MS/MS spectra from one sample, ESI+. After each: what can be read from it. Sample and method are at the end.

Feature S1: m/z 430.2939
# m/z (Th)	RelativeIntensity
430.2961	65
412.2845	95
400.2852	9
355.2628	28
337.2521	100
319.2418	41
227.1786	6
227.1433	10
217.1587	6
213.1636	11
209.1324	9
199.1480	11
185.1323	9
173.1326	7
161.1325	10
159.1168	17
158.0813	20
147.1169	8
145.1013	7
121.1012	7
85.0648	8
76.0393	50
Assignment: Composition C26H40NO4+; not identified further. Likely class: Steroids and steroid derivatives. (p = 1.00). tR 733 s.
Annotated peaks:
- 430.2961 C26H40NO4+ precursor
- 412.2845 C26H38NO3+ loss of H2O
- 400.2852 C25H38NO3+ loss of CH2O
- 355.2628 C24H35O2+ loss of C2H5NO2
- 337.2521 C24H33O+ loss of C2H7NO3
- 319.2418 C24H31+
- 227.1786 C17H23+
- 227.1433 C16H19O+
- 217.1587 C15H21O+
- 213.1636 C16H21+
- 209.1324 C16H17+
- 199.1480 C15H19+
- 185.1323 C14H17+
- 173.1326 C13H17+
- 161.1325 C12H17+
- 159.1168 C12H15+
- 158.0813 C7H12NO3+
- 147.1169 C11H15+
- 145.1013 C11H13+
- 121.1012 C9H13+
- 85.0648 C5H9O+
- 76.0393 C2H6NO2+

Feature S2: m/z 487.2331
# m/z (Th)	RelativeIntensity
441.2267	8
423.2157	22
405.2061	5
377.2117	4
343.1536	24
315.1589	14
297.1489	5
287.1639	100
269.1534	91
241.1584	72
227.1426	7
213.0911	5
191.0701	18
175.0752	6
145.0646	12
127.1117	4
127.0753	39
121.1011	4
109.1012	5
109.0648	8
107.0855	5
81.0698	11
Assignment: Composition C27H35O8+; not identified further. (p = 0.96). tR 734 s.
Annotated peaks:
- 441.2267 C26H33O6+ loss of CH2O2
- 423.2157 C26H31O5+ loss of CH2O2 + H2O
- 405.2061 C26H29O4+ loss of CH6O4
- 377.2117 C25H29O3+
- 343.1536 C20H23O5+
- 315.1589 C19H23O4+
- 297.1489 C19H21O3+
- 287.1639 C18H23O3+
- 269.1534 C18H21O2+
- 241.1584 C17H21O+
- 227.1426 C16H19O+
- 213.0911 C14H13O2+
- 191.0701 C11H11O3+
- 175.0752 C11H11O2+
- 145.0646 C10H9O+
- 127.1117 C8H15O+
- 127.0753 C7H11O2+
- 121.1011 C9H13+
- 109.1012 C8H13+
- 109.0648 C7H9O+
- 107.0855 C8H11+
- 81.0698 C6H9+

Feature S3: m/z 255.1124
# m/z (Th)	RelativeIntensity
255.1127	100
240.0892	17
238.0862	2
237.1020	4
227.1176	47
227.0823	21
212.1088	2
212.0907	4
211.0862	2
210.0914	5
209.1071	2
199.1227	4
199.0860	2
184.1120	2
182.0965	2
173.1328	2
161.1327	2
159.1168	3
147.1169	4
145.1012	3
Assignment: C15H15N2O2+; most likely C15H14N2O2 as [M+H]+. No structure assigned. (p = 0.90). tR 735 s.
Annotated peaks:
- 255.1127 C15H15N2O2+ precursor
- 240.0892 C14H12N2O2+•
- 238.0862 C15H12NO2+ loss of NH3
- 237.1020 C15H13N2O+ loss of H2O
- 227.1176 C14H15N2O+ loss of CO
- 227.0823 C13H11N2O2+ loss of C2H4
- 210.0914 C14H12NO+ loss of CH3NO
- 199.1227 C13H15N2+ loss of C2O2
- 199.0860 C12H11N2O+ loss of C3H4O
- 184.1120 C13H14N+ loss of C2HNO2
- 159.1168 C12H15+ loss of C3N2O2
- 145.1012 C11H13+

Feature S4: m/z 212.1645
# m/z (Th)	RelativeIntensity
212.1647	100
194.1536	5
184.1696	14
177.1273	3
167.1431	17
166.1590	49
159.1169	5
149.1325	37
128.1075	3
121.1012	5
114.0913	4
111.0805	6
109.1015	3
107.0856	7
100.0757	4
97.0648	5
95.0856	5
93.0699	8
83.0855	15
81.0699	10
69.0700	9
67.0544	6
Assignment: Composition C12H22NO2+; not identified further. (p = 1.00). tR 736 s.
Annotated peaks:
- 212.1647 C12H22NO2+ precursor
- 194.1536 C12H20NO+ loss of H2O
- 184.1696 C11H22NO+ loss of CO
- 177.1273 C12H17O+ loss of H2O + NH3
- 167.1431 C11H19O+ loss of CH3NO
- 166.1590 C11H20N+ loss of CH2O2
- 159.1169 C12H15+ loss of 2 H2O + NH3
- 149.1325 C11H17+ loss of CH5NO2
- 128.1075 C7H14NO+ loss of C5H8O
- 121.1012 C9H13+ loss of C3H9NO2
- 114.0913 C6H12NO+ loss of C6H10O
- 111.0805 C7H11O+
- 109.1015 C8H13+
- 107.0856 C8H11+
- 100.0757 C5H10NO+
- 97.0648 C6H9O+
- 95.0856 C7H11+
- 93.0699 C7H9+
- 83.0855 C6H11+
- 81.0699 C6H9+
- 69.0700 C5H9+
- 67.0544 C5H7+

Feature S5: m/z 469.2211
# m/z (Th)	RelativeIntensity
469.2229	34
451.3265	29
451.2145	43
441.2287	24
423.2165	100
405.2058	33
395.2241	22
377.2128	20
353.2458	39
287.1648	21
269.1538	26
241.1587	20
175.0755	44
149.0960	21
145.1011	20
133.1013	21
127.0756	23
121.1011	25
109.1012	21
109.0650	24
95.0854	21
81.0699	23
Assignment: Composition C27H33O7+; not identified further. Another ion of the same compound would help confirm this. (p = 0.90). tR 737 s.
Annotated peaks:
- 469.2229 C27H33O7+ precursor
- 441.2287 C26H33O6+ loss of CO
- 423.2165 C26H31O5+ loss of CH2O2
- 405.2058 C26H29O4+ loss of CH2O2 + H2O
- 287.1648 C18H23O3+
- 269.1538 C18H21O2+
- 241.1587 C17H21O+
- 175.0755 C11H11O2+
- 149.0960 C10H13O+
- 145.1011 C11H13+
- 133.1013 C10H13+
- 127.0756 C7H11O2+
- 121.1011 C9H13+
- 109.1012 C8H13+
- 109.0650 C7H9O+
- 95.0854 C7H11+
- 81.0699 C6H9+

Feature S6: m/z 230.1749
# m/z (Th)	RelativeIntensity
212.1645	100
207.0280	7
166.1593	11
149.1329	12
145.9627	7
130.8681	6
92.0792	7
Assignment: C12H24NO3+; most likely C12H23NO3 as [M+H]+. No structure assigned. (p = 0.97). tR 737 s.
Annotated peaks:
- 212.1645 C12H22NO2+ loss of H2O
- 166.1593 C11H20N+ loss of CH2O2 + H2O
- 149.1329 C11H17+ loss of CH7NO3

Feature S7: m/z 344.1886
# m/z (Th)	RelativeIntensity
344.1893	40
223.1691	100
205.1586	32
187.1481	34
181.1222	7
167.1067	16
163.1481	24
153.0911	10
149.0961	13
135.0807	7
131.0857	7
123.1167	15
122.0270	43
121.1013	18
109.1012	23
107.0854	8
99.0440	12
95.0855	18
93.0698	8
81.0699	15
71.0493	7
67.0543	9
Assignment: C17H30NO4S+; most likely C17H29NO4S as [M+H]+. No structure assigned. Likely class: Carboxylic acids and derivatives. (p = 0.85). tR 737 s.
Annotated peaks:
- 344.1893 C17H30NO4S+ precursor
- 223.1691 C14H23O2+
- 205.1586 C14H21O+
- 187.1481 C14H19+
- 181.1222 C11H17O2+
- 167.1067 C10H15O2+
- 163.1481 C12H19+
- 153.0911 C9H13O2+
- 149.0961 C10H13O+
- 135.0807 C9H11O+
- 131.0857 C10H11+
- 123.1167 C9H15+
- 122.0270 C3H8NO2S+
- 121.1013 C9H13+
- 109.1012 C8H13+
- 107.0854 C8H11+
- 99.0440 C5H7O2+
- 95.0855 C7H11+
- 93.0698 C7H9+
- 81.0699 C6H9+
- 71.0493 C4H7O+
- 67.0543 C5H7+

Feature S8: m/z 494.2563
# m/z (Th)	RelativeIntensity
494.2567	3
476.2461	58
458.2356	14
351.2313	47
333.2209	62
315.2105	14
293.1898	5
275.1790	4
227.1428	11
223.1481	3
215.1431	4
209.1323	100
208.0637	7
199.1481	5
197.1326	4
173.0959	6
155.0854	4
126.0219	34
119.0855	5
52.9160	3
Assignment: Composition C26H40NO6S+; not identified further. Likely class: Steroids and steroid derivatives. (p = 0.97). tR 738 s.
Annotated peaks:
- 494.2567 C26H40NO6S+ precursor
- 476.2461 C26H38NO5S+ loss of H2O
- 458.2356 C26H36NO4S+ loss of 2 H2O
- 351.2313 C24H31O2+
- 333.2209 C24H29O+
- 315.2105 C24H27+
- 293.1898 C21H25O+
- 227.1428 C16H19O+
- 215.1431 C15H19O+
- 209.1323 C16H17+
- 208.0637 C7H14NO4S+
- 199.1481 C15H19+
- 197.1326 C15H17+
- 173.0959 C12H13O+
- 126.0219 C2H8NO3S+
- 119.0855 C9H11+
Chance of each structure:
- CC(CCC(=O)NCCS(=O)(=O)O)C1CCC2C3C(O)CC4=CC(=O)CCC4(C)C3CC(O)C12C as [M+H-H2O]+ (in silico), p=12%
- CC(CCC(=O)NCCS(=O)(=O)O)C1CCC2C3C=CC4=CC(=O)CCC4(C)C3CC(O)C12C as [M+H]+ (in silico), p=9%
- not listed, p=79%

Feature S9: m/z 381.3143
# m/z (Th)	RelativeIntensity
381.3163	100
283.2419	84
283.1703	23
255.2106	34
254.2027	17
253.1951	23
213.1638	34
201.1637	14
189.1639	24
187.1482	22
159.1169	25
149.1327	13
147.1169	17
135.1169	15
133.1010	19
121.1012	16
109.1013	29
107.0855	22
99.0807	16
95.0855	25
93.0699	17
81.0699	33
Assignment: Composition C27H41O+; not identified further. Likely class: Steroids and steroid derivatives. (p = 0.99). tR 739 s.
Annotated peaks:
- 381.3163 C27H41O+ precursor
- 283.2419 C21H31+ loss of C6H10O
- 255.2106 C19H27+
- 254.2027 C19H26+•
- 253.1951 C19H25+
- 213.1638 C16H21+
- 201.1637 C15H21+
- 189.1639 C14H21+
- 187.1482 C14H19+
- 159.1169 C12H15+
- 149.1327 C11H17+
- 147.1169 C11H15+
- 135.1169 C10H15+
- 133.1010 C10H13+
- 121.1012 C9H13+
- 109.1013 C8H13+
- 107.0855 C8H11+
- 99.0807 C6H11O+
- 95.0855 C7H11+
- 93.0699 C7H9+
- 81.0699 C6H9+

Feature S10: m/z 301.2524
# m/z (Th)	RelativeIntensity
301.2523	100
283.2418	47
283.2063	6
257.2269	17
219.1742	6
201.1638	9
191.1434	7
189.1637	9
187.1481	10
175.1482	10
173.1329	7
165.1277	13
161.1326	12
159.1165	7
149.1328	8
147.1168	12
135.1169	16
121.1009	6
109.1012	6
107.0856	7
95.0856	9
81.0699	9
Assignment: Composition C21H33O+; not identified further. Likely class: Steroids and steroid derivatives. (p = 1.00). tR 739 s.
Annotated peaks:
- 301.2523 C21H33O+ precursor
- 283.2418 C21H31+ loss of H2O
- 257.2269 C19H29+ loss of C2H4O
- 219.1742 C15H23O+ loss of C6H10
- 201.1638 C15H21+
- 191.1434 C13H19O+
- 189.1637 C14H21+
- 187.1481 C14H19+
- 175.1482 C13H19+
- 173.1329 C13H17+
- 165.1277 C11H17O+
- 161.1326 C12H17+
- 159.1165 C12H15+
- 149.1328 C11H17+
- 147.1168 C11H15+
- 135.1169 C10H15+
- 121.1009 C9H13+
- 109.1012 C8H13+
- 107.0856 C8H11+
- 95.0856 C7H11+
- 81.0699 C6H9+

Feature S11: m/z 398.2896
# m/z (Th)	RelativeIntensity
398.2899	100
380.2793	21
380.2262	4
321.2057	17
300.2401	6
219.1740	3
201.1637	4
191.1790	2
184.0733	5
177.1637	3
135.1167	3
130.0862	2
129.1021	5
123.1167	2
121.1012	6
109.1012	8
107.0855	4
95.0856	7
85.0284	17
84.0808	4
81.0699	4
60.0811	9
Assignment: Level 3: CAR 15:2;O | C22H39NO5 | [M+H]+. tR 740 s.
Annotated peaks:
- 398.2899 C22H40NO5+ precursor
- 380.2793 C22H38NO4+ loss of H2O
- 321.2057 C19H29O4+ loss of C3H11NO
- 219.1740 C15H23O+
- 201.1637 C15H21+
- 191.1790 C14H23+
- 184.0733 C9H12O4+•
- 177.1637 C13H21+
- 135.1167 C10H15+
- 130.0862 C6H12NO2+
- 123.1167 C9H15+
- 121.1012 C9H13+
- 109.1012 C8H13+
- 107.0855 C8H11+
- 95.0856 C7H11+
- 85.0284 C4H5O2+
- 84.0808 C5H10N+
- 81.0699 C6H9+
- 60.0811 C3H10N+

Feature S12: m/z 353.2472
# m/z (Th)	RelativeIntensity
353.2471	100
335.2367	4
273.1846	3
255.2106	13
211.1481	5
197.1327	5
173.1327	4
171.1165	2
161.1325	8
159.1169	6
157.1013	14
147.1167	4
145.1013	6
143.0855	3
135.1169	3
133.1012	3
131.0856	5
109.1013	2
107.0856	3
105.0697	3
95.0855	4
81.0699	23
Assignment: Composition C24H33O2+; not identified further. Likely class: Steroids and steroid derivatives. (p = 1.00). tR 740 s.
Annotated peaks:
- 353.2471 C24H33O2+ precursor
- 335.2367 C24H31O+ loss of H2O
- 273.1846 C18H25O2+ loss of C6H8
- 255.2106 C19H27+ loss of C5H6O2
- 211.1481 C16H19+
- 197.1327 C15H17+
- 173.1327 C13H17+
- 171.1165 C13H15+
- 161.1325 C12H17+
- 159.1169 C12H15+
- 157.1013 C12H13+
- 147.1167 C11H15+
- 145.1013 C11H13+
- 143.0855 C11H11+
- 135.1169 C10H15+
- 133.1012 C10H13+
- 131.0856 C10H11+
- 109.1013 C8H13+
- 107.0856 C8H11+
- 105.0697 C8H9+
- 95.0855 C7H11+
- 81.0699 C6H9+

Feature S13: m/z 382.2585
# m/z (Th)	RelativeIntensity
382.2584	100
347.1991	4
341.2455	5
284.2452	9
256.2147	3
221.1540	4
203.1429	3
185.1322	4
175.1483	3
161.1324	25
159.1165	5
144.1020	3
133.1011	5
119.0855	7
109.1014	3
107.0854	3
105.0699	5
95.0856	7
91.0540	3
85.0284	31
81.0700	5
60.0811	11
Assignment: CAR 14:3;O, C21H35NO5, [M+H]+; acylcarnitine by its class-specific fragments. tR 740 s.
Annotated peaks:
- 382.2584 C21H36NO5+ precursor
- 221.1540 C14H21O2+
- 203.1429 C14H19O+
- 185.1322 C14H17+
- 175.1483 C13H19+
- 161.1324 C12H17+
- 159.1165 C12H15+
- 144.1020 C7H14NO2+
- 133.1011 C10H13+
- 119.0855 C9H11+
- 109.1014 C8H13+
- 107.0854 C8H11+
- 105.0699 C8H9+
- 95.0856 C7H11+
- 91.0540 C7H7+
- 85.0284 C4H5O2+
- 81.0700 C6H9+
- 60.0811 C3H10N+

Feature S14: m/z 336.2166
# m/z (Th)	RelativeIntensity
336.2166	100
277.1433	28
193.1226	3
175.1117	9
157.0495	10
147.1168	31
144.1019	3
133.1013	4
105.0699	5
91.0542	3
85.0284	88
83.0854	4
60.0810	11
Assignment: Composition C19H30NO4+; not identified further. Likely class: Fatty Acyls. (p = 1.00). tR 740 s.
Annotated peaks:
- 336.2166 C19H30NO4+ precursor
- 277.1433 C16H21O4+ loss of C3H9N
- 175.1117 C12H15O+
- 157.0495 C7H9O4+
- 147.1168 C11H15+
- 133.1013 C10H13+
- 105.0699 C8H9+
- 85.0284 C4H5O2+
- 83.0854 C6H11+
- 60.0810 C3H10N+

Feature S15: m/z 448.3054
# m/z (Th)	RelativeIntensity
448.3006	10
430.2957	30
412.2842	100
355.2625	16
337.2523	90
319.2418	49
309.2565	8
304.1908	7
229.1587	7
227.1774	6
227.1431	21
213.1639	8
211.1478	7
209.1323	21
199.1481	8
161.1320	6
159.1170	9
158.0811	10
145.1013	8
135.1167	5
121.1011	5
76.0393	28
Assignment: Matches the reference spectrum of glycocholic acid. Formula C26H43NO6, ion [M+H-H2O]+, structure CC(CCC(=O)NCC(=O)O)C1CCC2C3C(O)CC4CC(O)CCC4(C)C3CC(O)C12C. Belongs to Lipids and lipid-like molecules / Steroids and steroid derivatives. tR 741 s.
Annotated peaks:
- 448.3006 C26H42NO5+ precursor
- 430.2957 C26H40NO4+ loss of H2O
- 412.2842 C26H38NO3+ loss of 2 H2O
- 355.2625 C24H35O2+ loss of C2H7NO3
- 337.2523 C24H33O+
- 319.2418 C24H31+
- 309.2565 C23H33+
- 229.1587 C16H21O+
- 227.1431 C16H19O+
- 213.1639 C16H21+
- 211.1478 C16H19+
- 209.1323 C16H17+
- 199.1481 C15H19+
- 161.1320 C12H17+
- 159.1170 C12H15+
- 158.0811 C7H12NO3+
- 145.1013 C11H13+
- 135.1167 C10H15+
- 121.1011 C9H13+
- 76.0393 C2H6NO2+

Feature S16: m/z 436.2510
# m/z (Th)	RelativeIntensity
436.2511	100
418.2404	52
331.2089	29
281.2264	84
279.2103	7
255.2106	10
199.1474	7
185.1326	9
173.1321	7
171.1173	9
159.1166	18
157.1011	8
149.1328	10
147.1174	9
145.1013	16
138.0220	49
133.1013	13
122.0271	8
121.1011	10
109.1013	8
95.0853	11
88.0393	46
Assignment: Tentative composition C24H38NO4S+. (p = 0.83). tR 741 s.
Annotated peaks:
- 436.2511 C24H38NO4S+ precursor
- 418.2404 C24H36NO3S+ loss of H2O
- 331.2089 C21H31OS+
- 281.2264 C21H29+
- 279.2103 C21H27+
- 255.2106 C19H27+
- 199.1474 C15H19+
- 185.1326 C14H17+
- 173.1321 C13H17+
- 171.1173 C13H15+
- 159.1166 C12H15+
- 157.1011 C12H13+
- 149.1328 C11H17+
- 147.1174 C11H15+
- 145.1013 C11H13+
- 138.0220 C3H8NO3S+
- 133.1013 C10H13+
- 122.0271 C3H8NO2S+
- 121.1011 C9H13+
- 109.1013 C8H13+
- 95.0853 C7H11+
- 88.0393 C3H6NO2+

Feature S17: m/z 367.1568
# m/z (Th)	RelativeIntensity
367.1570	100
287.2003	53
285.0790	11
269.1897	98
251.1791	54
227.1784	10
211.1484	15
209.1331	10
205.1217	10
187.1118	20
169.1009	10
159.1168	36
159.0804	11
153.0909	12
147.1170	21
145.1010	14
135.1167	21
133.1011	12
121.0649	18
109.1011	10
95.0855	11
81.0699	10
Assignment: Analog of 19-nortestosterone sulfate (CC12CCC3C4CCC(=O)C=C4CCC3C1CCC2OS(=O)(=O)O); mass difference +12.0000, +C. (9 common, 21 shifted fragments) So [M+H]+ of C19H26O5S. The link is tentative. tR 742 s.
Annotated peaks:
- 367.1570 C19H27O5S+ precursor
- 287.2003 C19H27O2+ loss of SO3
- 269.1897 C19H25O+ loss of H2O4S
- 211.1484 C16H19+
- 209.1331 C16H17+
- 187.1118 C13H15O+
- 169.1009 C13H13+
- 159.1168 C12H15+
- 159.0804 C11H11O+
- 147.1170 C11H15+
- 145.1010 C11H13+
- 135.1167 C10H15+
- 133.1011 C10H13+
- 121.0649 C8H9O+
- 109.1011 C8H13+
- 95.0855 C7H11+
- 81.0699 C6H9+

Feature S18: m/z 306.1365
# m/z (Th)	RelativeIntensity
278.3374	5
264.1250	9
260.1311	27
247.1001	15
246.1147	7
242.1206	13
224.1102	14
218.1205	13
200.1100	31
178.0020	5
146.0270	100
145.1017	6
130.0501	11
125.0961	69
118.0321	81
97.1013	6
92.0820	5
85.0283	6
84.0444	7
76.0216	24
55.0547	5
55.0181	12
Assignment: C13H24NO5S+; most likely C13H23NO5S as [M+H]+. No structure assigned. Likely class: Carboxylic acids and derivatives. (p = 0.94). tR 743 s.
Annotated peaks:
- 260.1311 C12H22NO3S+ loss of CH2O2
- 247.1001 C11H19O4S+ loss of C2H5NO
- 242.1206 C12H20NO2S+ loss of CH2O2 + H2O
- 224.1102 C12H18NOS+ loss of CH6O4
- 218.1205 C10H20NO2S+ loss of C3H4O3
- 200.1100 C10H18NOS+
- 146.0270 C5H8NO2S+
- 145.1017 C11H13+
- 130.0501 C5H8NO3+
- 125.0961 C8H13O+
- 118.0321 C4H8NOS+
- 97.1013 C7H13+
- 85.0283 C4H5O2+
- 84.0444 C4H6NO+
- 76.0216 C2H6NS+
- 55.0547 C4H7+
- 55.0181 C3H3O+

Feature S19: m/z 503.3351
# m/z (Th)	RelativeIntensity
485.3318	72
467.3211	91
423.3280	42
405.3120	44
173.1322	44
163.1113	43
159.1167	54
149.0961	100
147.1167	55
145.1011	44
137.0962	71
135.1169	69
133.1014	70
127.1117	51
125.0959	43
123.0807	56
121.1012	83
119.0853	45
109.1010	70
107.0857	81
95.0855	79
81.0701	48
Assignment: Composition C30H47O6+; not identified further. (p = 0.99). tR 744 s.
Annotated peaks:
- 173.1322 C13H17+
- 163.1113 C11H15O+
- 159.1167 C12H15+
- 149.0961 C10H13O+
- 147.1167 C11H15+
- 145.1011 C11H13+
- 137.0962 C9H13O+
- 135.1169 C10H15+
- 133.1014 C10H13+
- 127.1117 C8H15O+
- 125.0959 C8H13O+
- 123.0807 C8H11O+
- 121.1012 C9H13+
- 119.0853 C9H11+
- 109.1010 C8H13+
- 107.0857 C8H11+
- 95.0855 C7H11+
- 81.0701 C6H9+

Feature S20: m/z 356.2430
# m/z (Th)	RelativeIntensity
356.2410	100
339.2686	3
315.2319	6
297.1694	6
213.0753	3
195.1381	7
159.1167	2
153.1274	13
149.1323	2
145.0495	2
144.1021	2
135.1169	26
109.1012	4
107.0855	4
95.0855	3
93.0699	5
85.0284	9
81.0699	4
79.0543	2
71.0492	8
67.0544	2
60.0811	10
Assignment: C19H34NO5+; most likely C19H33NO5 as [M+H]+. No structure assigned. (p = 0.92). tR 746 s.
Annotated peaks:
- 356.2410 C19H34NO5+ precursor
- 297.1694 C16H25O5+ loss of C3H9N
- 213.0753 C10H13O5+
- 195.1381 C12H19O2+
- 159.1167 C12H15+
- 153.1274 C10H17O+
- 149.1323 C11H17+
- 145.0495 C6H9O4+
- 144.1021 C7H14NO2+
- 135.1169 C10H15+
- 109.1012 C8H13+
- 107.0855 C8H11+
- 95.0855 C7H11+
- 93.0699 C7H9+
- 85.0284 C4H5O2+
- 81.0699 C6H9+
- 79.0543 C6H7+
- 71.0492 C4H7O+
- 67.0544 C5H7+
- 60.0811 C3H10N+

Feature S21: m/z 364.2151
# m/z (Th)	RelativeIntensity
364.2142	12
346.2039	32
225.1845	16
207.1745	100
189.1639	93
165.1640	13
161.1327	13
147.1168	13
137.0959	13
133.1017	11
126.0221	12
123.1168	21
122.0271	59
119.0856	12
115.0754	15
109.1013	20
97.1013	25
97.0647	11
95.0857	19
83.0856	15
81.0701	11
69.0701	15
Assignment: C17H34NO5S+; most likely C17H33NO5S as [M+H]+. No structure assigned. Likely class: Carboxylic acids and derivatives. (p = 0.94). tR 746 s.
Annotated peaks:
- 364.2142 C17H34NO5S+ precursor
- 346.2039 C17H32NO4S+ loss of H2O
- 225.1845 C14H25O2+
- 207.1745 C14H23O+
- 189.1639 C14H21+
- 165.1640 C12H21+
- 161.1327 C12H17+
- 147.1168 C11H15+
- 137.0959 C9H13O+
- 133.1017 C10H13+
- 126.0221 C2H8NO3S+
- 123.1168 C9H15+
- 122.0271 C3H8NO2S+
- 119.0856 C9H11+
- 115.0754 C6H11O2+
- 109.1013 C8H13+
- 97.1013 C7H13+
- 97.0647 C6H9O+
- 95.0857 C7H11+
- 83.0856 C6H11+
- 81.0701 C6H9+
- 69.0701 C5H9+

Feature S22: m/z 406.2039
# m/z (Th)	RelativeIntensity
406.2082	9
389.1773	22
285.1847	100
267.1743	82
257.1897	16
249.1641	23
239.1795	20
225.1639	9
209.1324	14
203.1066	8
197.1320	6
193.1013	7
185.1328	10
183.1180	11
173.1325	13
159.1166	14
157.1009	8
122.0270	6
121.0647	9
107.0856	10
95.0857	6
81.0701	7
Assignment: Composition C22H32NO4S+; not identified further. (p = 0.99). tR 747 s.
Annotated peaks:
- 406.2082 C22H32NO4S+ precursor
- 389.1773 C22H29O4S+ loss of NH3
- 285.1847 C19H25O2+
- 267.1743 C19H23O+
- 257.1897 C18H25O+
- 249.1641 C19H21+
- 239.1795 C18H23+
- 225.1639 C17H21+
- 209.1324 C16H17+
- 203.1066 C13H15O2+
- 197.1320 C15H17+
- 193.1013 C15H13+
- 185.1328 C14H17+
- 173.1325 C13H17+
- 159.1166 C12H15+
- 157.1009 C12H13+
- 122.0270 C3H8NO2S+
- 121.0647 C8H9O+
- 107.0856 C8H11+
- 95.0857 C7H11+
- 81.0701 C6H9+

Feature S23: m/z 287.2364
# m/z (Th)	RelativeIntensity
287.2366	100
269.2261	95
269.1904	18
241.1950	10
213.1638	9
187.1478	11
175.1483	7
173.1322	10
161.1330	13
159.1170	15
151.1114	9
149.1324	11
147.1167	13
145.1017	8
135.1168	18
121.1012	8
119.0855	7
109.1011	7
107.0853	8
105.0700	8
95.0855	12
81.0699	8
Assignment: Composition C20H31O+; not identified further. (p = 1.00). tR 747 s.
Annotated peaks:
- 287.2366 C20H31O+ precursor
- 269.2261 C20H29+ loss of H2O
- 241.1950 C18H25+ loss of C2H6O
- 213.1638 C16H21+ loss of C4H10O
- 187.1478 C14H19+
- 175.1483 C13H19+
- 173.1322 C13H17+
- 161.1330 C12H17+
- 159.1170 C12H15+
- 151.1114 C10H15O+
- 149.1324 C11H17+
- 147.1167 C11H15+
- 145.1017 C11H13+
- 135.1168 C10H15+
- 121.1012 C9H13+
- 119.0855 C9H11+
- 109.1011 C8H13+
- 107.0853 C8H11+
- 105.0700 C8H9+
- 95.0855 C7H11+
- 81.0699 C6H9+

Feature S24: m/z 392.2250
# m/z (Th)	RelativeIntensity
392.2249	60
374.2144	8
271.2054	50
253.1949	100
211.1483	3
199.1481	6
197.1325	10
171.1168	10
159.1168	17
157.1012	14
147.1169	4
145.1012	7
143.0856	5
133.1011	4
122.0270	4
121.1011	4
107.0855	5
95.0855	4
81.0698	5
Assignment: Tentative composition C22H34NO3S+. (p = 0.69). tR 748 s.
Annotated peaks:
- 392.2249 C22H34NO3S+ precursor
- 374.2144 C22H32NO2S+ loss of H2O
- 271.2054 C19H27O+
- 253.1949 C19H25+
- 199.1481 C15H19+
- 197.1325 C15H17+
- 171.1168 C13H15+
- 159.1168 C12H15+
- 157.1012 C12H13+
- 147.1169 C11H15+
- 145.1012 C11H13+
- 143.0856 C11H11+
- 133.1011 C10H13+
- 122.0270 C3H8NO2S+
- 107.0855 C8H11+
- 81.0698 C6H9+

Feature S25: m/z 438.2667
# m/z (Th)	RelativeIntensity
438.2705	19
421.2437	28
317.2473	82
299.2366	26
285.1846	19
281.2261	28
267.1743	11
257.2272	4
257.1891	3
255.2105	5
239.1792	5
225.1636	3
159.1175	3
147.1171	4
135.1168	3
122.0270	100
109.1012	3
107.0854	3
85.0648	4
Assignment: C24H40NO4S+; most likely C24H39NO4S as [M+H]+. No structure assigned. Likely class: Steroids and steroid derivatives. (p = 0.97). tR 748 s.
Annotated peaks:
- 438.2705 C24H40NO4S+ precursor
- 317.2473 C21H33O2+
- 299.2366 C21H31O+
- 285.1846 C19H25O2+
- 281.2261 C21H29+
- 257.2272 C19H29+
- 255.2105 C19H27+
- 239.1792 C18H23+
- 122.0270 C3H8NO2S+
- 85.0648 C5H9O+
Chance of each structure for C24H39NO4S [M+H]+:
- CC(=O)C1C(SCC(N)C(=O)O)CC2C3CCC4CC(O)CCC4(C)C3CCC21C (in silico), p=12%
- not listed, p=88%

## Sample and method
Source: Homo sapiens
Preparation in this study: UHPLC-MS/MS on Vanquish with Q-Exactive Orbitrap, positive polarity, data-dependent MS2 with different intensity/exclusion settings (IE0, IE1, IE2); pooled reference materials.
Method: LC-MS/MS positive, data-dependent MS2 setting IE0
Material: meconium
Data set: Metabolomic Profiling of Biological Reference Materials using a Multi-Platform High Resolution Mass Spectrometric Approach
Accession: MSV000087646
